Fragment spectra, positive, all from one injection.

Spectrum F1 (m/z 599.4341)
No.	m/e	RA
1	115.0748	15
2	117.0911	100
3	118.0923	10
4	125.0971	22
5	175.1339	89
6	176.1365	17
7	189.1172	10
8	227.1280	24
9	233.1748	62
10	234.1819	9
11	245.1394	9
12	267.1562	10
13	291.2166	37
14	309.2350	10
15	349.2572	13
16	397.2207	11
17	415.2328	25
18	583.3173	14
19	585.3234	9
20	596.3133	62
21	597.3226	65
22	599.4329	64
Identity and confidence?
[M+H]+ of C30H62O11: PPG (10), CC(O)COC(C)COC(C)COC(C)COC(C)COC(C)COC(C)COC(C)COC(C)COC(C)CO, or an isomer much like it. Likely class: Organooxygen compounds. tR 5.2 min.
Assigned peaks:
599.4329 C30H63O11+ precursor
349.2572 C18H37O6+
291.2166 C15H31O5+
245.1394 C12H21O5+
233.1748 C12H25O4+
227.1280 C12H19O4+
175.1339 C9H19O3+
125.0971 C8H13O+
117.0911 C6H13O2+
115.0748 C6H11O2+
Ranked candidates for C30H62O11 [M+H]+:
PPG (10), CC(O)COC(C)COC(C)COC(C)COC(C)COC(C)COC(C)COC(C)COC(C)COC(C)CO 41%
CC(O)COC(C)COC(C)COC(C)COC(C)COCC(C)OCC(C)OCC(C)OCC(C)OCC(C)O 13%
something else 46%

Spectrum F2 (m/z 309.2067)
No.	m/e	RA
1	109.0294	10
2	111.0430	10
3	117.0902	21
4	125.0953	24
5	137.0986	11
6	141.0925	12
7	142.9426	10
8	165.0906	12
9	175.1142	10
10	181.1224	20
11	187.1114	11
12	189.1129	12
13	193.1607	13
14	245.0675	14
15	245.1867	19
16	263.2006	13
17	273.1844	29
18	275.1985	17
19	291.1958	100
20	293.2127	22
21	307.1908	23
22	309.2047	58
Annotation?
Ion formula C18H29O4+; adduct and structure open. tR 5.4 min.
Assigned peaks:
309.2047 C18H29O4+ precursor
291.1958 C18H27O3+ loss of H2O
273.1844 C18H25O2+ loss of 2 H2O
263.2006 C17H27O2+ loss of CH2O2
189.1129 C9H17O4+
181.1224 C11H17O2+
165.0906 C10H13O2+
125.0953 C8H13O+
117.0902 C6H13O2+
111.0430 C6H7O2+
109.0294 C6H5O2+

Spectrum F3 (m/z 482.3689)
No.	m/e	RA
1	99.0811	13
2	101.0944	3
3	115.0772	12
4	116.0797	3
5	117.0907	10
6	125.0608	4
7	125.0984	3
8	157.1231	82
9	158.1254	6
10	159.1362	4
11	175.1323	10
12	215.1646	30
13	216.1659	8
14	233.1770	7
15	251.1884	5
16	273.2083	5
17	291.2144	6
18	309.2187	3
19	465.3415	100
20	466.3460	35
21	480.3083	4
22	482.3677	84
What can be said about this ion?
Likely formula C24H48O8 ([M+NH4]+, ion C24H52NO8+). tR 5.5 min.
Assigned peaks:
482.3677 C24H52NO8+ precursor
465.3415 C24H49O8+ loss of NH3
215.1646 C12H23O3+
175.1323 C9H19O3+
157.1231 C9H17O2+
117.0907 C6H13O2+
99.0811 C6H11O+
Ranked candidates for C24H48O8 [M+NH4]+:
CCC(C)(C)C(=O)OCCCOCCCOCCCOCCCOCCCOCCCO 10%
C=CCOCC(C)OCC(C)OCC(C)OCC(C)OCC(C)OCC(C)OCC(C)O (in silico) 9%
something else 81%

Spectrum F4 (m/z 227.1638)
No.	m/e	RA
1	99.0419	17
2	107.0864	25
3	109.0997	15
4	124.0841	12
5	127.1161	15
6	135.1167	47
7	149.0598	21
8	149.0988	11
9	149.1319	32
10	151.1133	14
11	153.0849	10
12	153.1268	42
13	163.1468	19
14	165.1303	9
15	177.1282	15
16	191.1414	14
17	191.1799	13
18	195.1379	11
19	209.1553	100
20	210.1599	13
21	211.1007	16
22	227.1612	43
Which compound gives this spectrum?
Ion formula C13H23O3+; adduct and structure open. tR 5.3 min.
Assigned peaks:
209.1553 C13H21O2+ loss of H2O
195.1379 C12H19O2+ loss of CH4O
177.1282 C12H17O+ loss of CH6O2
153.1268 C10H17O+ loss of C3H6O2
149.1319 C11H17+ loss of C2H6O3
135.1167 C10H15+ loss of C3H8O3
107.0864 C8H11+

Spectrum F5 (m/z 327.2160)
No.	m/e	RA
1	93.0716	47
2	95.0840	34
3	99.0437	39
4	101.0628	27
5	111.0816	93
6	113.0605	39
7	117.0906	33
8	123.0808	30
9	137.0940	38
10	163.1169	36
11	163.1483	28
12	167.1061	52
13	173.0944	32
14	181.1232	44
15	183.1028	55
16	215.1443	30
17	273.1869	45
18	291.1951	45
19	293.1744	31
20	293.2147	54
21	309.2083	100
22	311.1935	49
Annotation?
Tentative composition C18H31O5+. tR 5.1 min.
Assigned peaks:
309.2083 C18H29O4+ loss of H2O
293.1744 C17H25O4+ loss of CH6O
291.1951 C18H27O3+ loss of 2 H2O
273.1869 C18H25O2+ loss of 3 H2O
215.1443 C15H19O+
183.1028 C10H15O3+
181.1232 C11H17O2+
167.1061 C10H15O2+
163.1483 C12H19+
123.0808 C8H11O+
117.0906 C6H13O2+
113.0605 C6H9O2+
111.0816 C7H11O+
99.0437 C5H7O2+

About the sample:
Species named by the depositors: Homo sapiens
Acquired on: maXis
Preparation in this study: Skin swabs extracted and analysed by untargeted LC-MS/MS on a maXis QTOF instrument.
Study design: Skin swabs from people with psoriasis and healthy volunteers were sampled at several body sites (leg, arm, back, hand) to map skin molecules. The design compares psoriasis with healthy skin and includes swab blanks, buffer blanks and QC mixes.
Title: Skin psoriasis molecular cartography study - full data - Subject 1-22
